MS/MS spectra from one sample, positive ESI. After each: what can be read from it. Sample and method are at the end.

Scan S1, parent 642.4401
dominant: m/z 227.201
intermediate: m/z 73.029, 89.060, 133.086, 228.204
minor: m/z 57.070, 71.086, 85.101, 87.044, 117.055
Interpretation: Peaks explained: 227.201 C14H27O2+, 89.060 C4H9O2+, 73.029 C3H5O2+. C31H64NO12+; most likely C31H60O12 as [M+NH4]+. No structure assigned. Confidence 0.99. Observed at 434 s.
Structure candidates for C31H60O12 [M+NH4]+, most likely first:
- CCCCCCCCCCCC(=O)OCCOCCOCCOCCOCCOCCOCCOCCOCCC(=O)O, p=0.49
- CCCCCCCCCCCC(=O)OCCOCCOCCOCCOCCOCCOCCOCCOCC(=O)OC, p=0.25
- not listed, p=0.26

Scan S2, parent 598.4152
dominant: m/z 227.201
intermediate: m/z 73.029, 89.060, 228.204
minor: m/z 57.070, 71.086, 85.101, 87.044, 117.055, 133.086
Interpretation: Main product ions: 227.201 C14H27O2+, 117.055 C5H9O3+, 89.060 C4H9O2+, 73.029 C3H5O2+. C29H60NO11+; most likely C29H56O11 as [M+NH4]+. No structure assigned. Likely class: Carboxylic acids and derivatives. Confidence 1.00. Observed at 436 s.
Structure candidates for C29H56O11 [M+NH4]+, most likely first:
- CCCCCCCCCCCC(=O)OCCOCCOCCOCCOCCOCCOCCOCCC(=O)O, p=0.30
- CCCCCCCCCCCC(=O)OCCOCCOCCOCCOCCOCCOCCOCC(=O)OC, p=0.23
- not listed, p=0.47

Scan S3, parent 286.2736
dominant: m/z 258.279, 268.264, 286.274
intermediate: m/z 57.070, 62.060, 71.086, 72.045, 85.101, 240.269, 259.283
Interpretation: Fragment formulas: 268.264 C17H34NO+, 258.279 C16H36NO+, 57.070 C4H9+. C17H36NO2+; most likely C17H35NO2 as [M+H]+. No structure assigned. Confidence 0.93. Observed at 428 s.

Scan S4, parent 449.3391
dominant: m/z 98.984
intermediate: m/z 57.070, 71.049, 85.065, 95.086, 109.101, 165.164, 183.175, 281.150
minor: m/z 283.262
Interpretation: Composition C29H46NaO2+; not identified further. Another ion of the same compound would help confirm this. Confidence 0.91. Observed at 496 s.

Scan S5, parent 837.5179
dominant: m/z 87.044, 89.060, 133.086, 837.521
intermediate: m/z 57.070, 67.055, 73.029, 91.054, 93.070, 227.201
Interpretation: C40H78NaO16+; most likely C40H78O16 as [M+Na]+. No structure assigned. Another ion of the same compound would help confirm this. Confidence 0.90. Observed at 443 s.

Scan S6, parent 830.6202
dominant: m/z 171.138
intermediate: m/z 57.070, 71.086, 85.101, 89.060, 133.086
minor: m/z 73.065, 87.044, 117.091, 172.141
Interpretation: Fragment formulas: 171.138 C10H19O2+, 89.060 C4H9O2+. C42H88NO14+; most likely C42H84O14 as [M+NH4]+. No structure assigned. Confidence 0.97. Observed at 512 s.
Structure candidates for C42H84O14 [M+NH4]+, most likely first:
- CCCCCCCCCCOCCOCCOCCOCCOCCOCCOCCOCCOCCOCCOCCOCCOC(=O)CCCCCCC, p=0.47
- CCCCCCCCCCOCCOCCOCCOCCOCCOCCOCCOCCOCCOCCOCCOCCOC(=O)C(CC)CCCC, p=0.03
- not listed, p=0.50

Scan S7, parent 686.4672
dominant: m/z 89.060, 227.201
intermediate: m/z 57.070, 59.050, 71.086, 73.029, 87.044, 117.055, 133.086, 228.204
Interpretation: Main product ions: 227.201 C14H27O2+, 117.055 C5H9O3+, 89.060 C4H9O2+, 73.029 C3H5O2+. C33H68NO13+; most likely C33H64O13 as [M+NH4]+. No structure assigned. Likely class: Carboxylic acids and derivatives. Confidence 0.98. Observed at 433 s.
Structure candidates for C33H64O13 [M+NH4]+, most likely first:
- CCCCCCCCCCCC(=O)OCCOCCOCCOCCOCCOCCOCCOCCOCCOCC(=O)OC, p=0.34
- CCCCCCCCCCCC(=O)OCCOCCOCCOCCOCCOCCOCCOCCOCCOCCC(=O)O, p=0.26
- not listed, p=0.40

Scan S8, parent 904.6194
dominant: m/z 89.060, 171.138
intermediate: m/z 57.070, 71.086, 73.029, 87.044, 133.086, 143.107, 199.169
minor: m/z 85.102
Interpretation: Fragment formulas: 171.138 C10H19O2+, 143.107 C8H15O2+, 89.060 C4H9O2+. C44H90NO17+; most likely C44H86O17 as [M+NH4]+. No structure assigned. Confidence 0.92. Observed at 451 s.

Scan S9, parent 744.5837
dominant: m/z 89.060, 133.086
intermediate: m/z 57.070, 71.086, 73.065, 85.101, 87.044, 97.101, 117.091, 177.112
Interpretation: Peaks explained: 89.060 C4H9O2+, 87.044 C4H7O2+, 85.101 C6H13+, 73.065 C4H9O+, 71.086 C5H11+, 57.070 C4H9+. C38H82NO12+; most likely C38H78O12 as [M+NH4]+. No structure assigned. Likely class: Organooxygen compounds. Confidence 0.99. Observed at 509 s.
Structure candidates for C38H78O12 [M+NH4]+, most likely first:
- CCCCCCCCCCCCCCCCOCCOCCOCCOCCOCCOCCOCCOCCOCCOCCOCCO, p=0.44
- not listed, p=0.56

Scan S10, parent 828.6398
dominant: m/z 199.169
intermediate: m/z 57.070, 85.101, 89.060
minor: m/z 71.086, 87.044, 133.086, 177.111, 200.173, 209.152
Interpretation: Peaks explained: 199.169 C12H23O2+, 89.060 C4H9O2+, 85.101 C6H13+, 57.070 C4H9+. C43H90NO13+; most likely C43H86O13 as [M+NH4]+. No structure assigned. Likely class: Fatty Acyls. Confidence 0.96. Observed at 559 s.
Structure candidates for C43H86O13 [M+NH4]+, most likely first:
- CCCCCCCCCCCOCCOCCOCCOCCOCCOCCOCCOCCOCCOCCOCCOC(=O)CCCCCCCCC (in silico), p=0.18
- not listed, p=0.82

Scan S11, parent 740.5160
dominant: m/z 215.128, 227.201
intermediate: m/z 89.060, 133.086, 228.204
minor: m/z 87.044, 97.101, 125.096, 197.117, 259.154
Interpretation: Fragment formulas: 259.154 C13H23O5+, 227.201 C14H27O2+, 215.128 C11H19O4+, 89.060 C4H9O2+. C37H74NO13+; most likely C37H70O13 as [M+NH4]+. No structure assigned. Likely class: Fatty Acyls. Confidence 0.93. Observed at 454 s.
Structure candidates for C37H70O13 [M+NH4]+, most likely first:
- CCCCCCCCCCCC(=O)OCCOCCOCCOCCOCCOCCOCCOCCOC(=O)CCCCCCCC(=O)O (in silico), p=0.15
- C#CCOCCOCCOCCOCCOCCOCCOCCOCCOCCOCCOCCOC(=O)CCCCCCCCCCC, p=0.03
- not listed, p=0.82

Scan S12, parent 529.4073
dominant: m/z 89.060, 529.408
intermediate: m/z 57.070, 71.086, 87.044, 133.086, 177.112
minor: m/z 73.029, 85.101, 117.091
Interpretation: C28H58NaO7+; most likely C28H58O7 as [M+Na]+. No structure assigned. Likely class: Organooxygen compounds. Another ion of the same compound would help confirm this. Confidence 0.91. Observed at 519 s.

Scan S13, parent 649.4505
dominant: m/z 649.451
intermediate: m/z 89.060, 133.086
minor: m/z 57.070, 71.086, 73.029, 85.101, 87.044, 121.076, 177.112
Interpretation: C32H66NaO11+; most likely C32H66O11 as [M+Na]+. No structure assigned. Likely class: Organooxygen compounds. Another ion of the same compound would help confirm this. Confidence 0.91. Observed at 421 s.

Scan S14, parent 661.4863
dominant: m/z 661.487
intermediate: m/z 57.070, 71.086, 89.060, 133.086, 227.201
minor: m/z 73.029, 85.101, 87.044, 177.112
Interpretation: C34H70NaO10+; most likely C34H70O10 as [M+Na]+. No structure assigned. Likely class: Organooxygen compounds. Another ion of the same compound would help confirm this. Confidence 0.91. Observed at 513 s.

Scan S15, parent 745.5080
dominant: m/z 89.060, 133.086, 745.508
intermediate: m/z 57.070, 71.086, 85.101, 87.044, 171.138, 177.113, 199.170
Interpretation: C38H74NaO12+; most likely C38H74O12 as [M+Na]+. No structure assigned. Another ion of the same compound would help confirm this. Confidence 0.92. Observed at 496 s.

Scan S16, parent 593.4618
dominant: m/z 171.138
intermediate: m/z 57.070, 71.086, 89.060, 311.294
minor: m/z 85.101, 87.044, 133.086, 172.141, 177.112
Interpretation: Main product ions: 311.294 C20H39O2+, 171.138 C10H19O2+, 85.101 C6H13+, 71.086 C5H11+, 57.070 C4H9+. Composition C32H65O9+; not identified further. Confidence 0.99. Observed at 528 s.

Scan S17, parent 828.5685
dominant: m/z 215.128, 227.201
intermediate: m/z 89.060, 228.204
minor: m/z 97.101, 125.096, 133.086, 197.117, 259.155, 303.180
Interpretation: Assigned ions: 227.201 C14H27O2+, 215.128 C11H19O4+, 89.060 C4H9O2+. C41H82NO15+; most likely C41H78O15 as [M+NH4]+. No structure assigned. Confidence 0.93. Observed at 450 s.
Structure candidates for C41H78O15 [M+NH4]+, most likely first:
- CCCCCCCCCCCC(=O)OCCOCCOCCOCCOCCOCCOCCOCCOCCOCCOC(=O)CCCCCCCC(=O)O (in silico), p=0.15
- not listed, p=0.85

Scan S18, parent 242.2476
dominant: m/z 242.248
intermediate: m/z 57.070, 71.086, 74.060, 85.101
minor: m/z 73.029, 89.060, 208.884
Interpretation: Assigned ions: 85.101 C6H13+, 74.060 C3H8NO+, 71.086 C5H11+, 57.070 C4H9+. C15H32NO+; most likely C15H31NO as [M+H]+. No structure assigned. Confidence 0.89. Observed at 451 s.

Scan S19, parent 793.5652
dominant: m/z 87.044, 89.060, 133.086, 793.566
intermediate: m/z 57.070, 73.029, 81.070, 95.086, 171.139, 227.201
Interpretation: C40H82NaO13+; most likely C40H82O13 as [M+Na]+. No structure assigned. Likely class: Organooxygen compounds. Another ion of the same compound would help confirm this. Confidence 0.92. Observed at 508 s.

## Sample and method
Sample origin: Homo sapiens
Instrument: Q Exactive
Study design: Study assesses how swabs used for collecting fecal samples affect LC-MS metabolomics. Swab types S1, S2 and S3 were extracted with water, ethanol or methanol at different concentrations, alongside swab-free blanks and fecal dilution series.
Material: feces
Swab type: S1
Method: C18 RP-UHPLC Q Exactive positive
Extract: 100% water
Data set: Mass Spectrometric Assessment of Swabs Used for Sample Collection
